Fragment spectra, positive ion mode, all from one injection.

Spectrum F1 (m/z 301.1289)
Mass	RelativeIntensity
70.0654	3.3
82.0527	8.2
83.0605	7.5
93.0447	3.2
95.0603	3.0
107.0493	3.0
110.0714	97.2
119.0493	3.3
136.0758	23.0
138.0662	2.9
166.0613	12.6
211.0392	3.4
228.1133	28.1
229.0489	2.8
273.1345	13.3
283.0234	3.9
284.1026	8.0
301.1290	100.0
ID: Peaks explained: 228.1133 C13H14N3O+, 136.0758 C8H10NO+, 110.0714 C5H8N3+. Ion C15H17N4O3+, likely [M+H]+ of C15H16N4O3; structure open. Retention time: 137 s.
Chance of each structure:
  19% O=C1NC(Cc2cnc[nH]2)C(=O)NC1Cc1ccc(O)cc1 as [M+H]+ (in silico)
  5% YH dipeptide, NC(Cc1ccc(O)cc1)C(=O)NC(Cc1cnc[nH]1)C(=O)O as [M+H-H2O]+
  76% none of these

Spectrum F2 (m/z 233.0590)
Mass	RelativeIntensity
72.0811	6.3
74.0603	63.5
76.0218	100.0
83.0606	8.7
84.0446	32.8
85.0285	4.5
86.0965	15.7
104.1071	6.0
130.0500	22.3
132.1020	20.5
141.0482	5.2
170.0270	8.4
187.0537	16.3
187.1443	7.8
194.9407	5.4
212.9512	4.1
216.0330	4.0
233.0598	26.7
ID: Ion formula C8H13N2O4S+; adduct and structure open. Class: Carboxylic acids and derivatives. Retention time: 131 s.

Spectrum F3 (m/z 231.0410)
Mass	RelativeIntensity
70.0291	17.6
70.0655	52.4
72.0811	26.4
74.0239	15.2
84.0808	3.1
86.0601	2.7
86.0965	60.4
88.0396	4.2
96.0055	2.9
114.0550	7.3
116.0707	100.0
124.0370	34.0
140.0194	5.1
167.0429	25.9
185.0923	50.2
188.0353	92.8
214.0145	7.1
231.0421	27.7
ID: Ion C6H12N2NaO4S+, likely [M+Na]+ of C6H12N2O4S; structure open. Retention time: 135 s.
Chance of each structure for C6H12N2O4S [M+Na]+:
  14% CS(=O)CCC(NC(N)=O)C(=O)O (in silico)
  86% none of these

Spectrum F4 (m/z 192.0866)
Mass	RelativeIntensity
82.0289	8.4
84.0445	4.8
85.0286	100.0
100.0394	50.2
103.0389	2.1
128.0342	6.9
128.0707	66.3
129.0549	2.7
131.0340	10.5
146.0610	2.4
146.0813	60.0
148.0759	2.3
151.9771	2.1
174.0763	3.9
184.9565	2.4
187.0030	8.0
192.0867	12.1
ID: Peaks explained: 146.0813 C6H12NO3+, 128.0707 C6H10NO2+, 85.0286 C4H5O2+. Ion C7H14NO5+, likely [M+H]+ of C7H13NO5; structure open. Retention time: 137 s.

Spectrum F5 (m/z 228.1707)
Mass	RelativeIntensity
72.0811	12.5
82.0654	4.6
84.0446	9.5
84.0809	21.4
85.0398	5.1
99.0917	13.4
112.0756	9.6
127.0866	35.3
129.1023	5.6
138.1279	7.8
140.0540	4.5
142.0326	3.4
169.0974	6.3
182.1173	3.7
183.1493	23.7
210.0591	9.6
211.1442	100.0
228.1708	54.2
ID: Peaks explained: 211.1442 C11H19N2O2+, 183.1493 C10H19N2O+, 127.0866 C6H11N2O+, 99.0917 C5H11N2+, 84.0809 C5H10N+, 72.0811 C4H10N+. Ion formula C11H22N3O2+; adduct and structure open. Retention time: 139 s.
Chance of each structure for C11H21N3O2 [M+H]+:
  10% 3-(4-aminobutyl)-6-propan-2-ylpiperazine-2,5-dione, CC(C)C1NC(=O)C(CCCCN)NC1=O (in silico)
  90% none of these

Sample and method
Organism: Ampelomyces
MS platform: Q Exactive
Study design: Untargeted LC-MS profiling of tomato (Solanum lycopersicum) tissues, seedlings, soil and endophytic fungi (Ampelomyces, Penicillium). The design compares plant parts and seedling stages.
Time: 1 month
Method: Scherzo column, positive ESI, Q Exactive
Extract: methanol-water (1:1)
Material: fungal Mycelia
Study: Tomato Endophyte Positive Mode
Keywords: Tomato, Endophyte
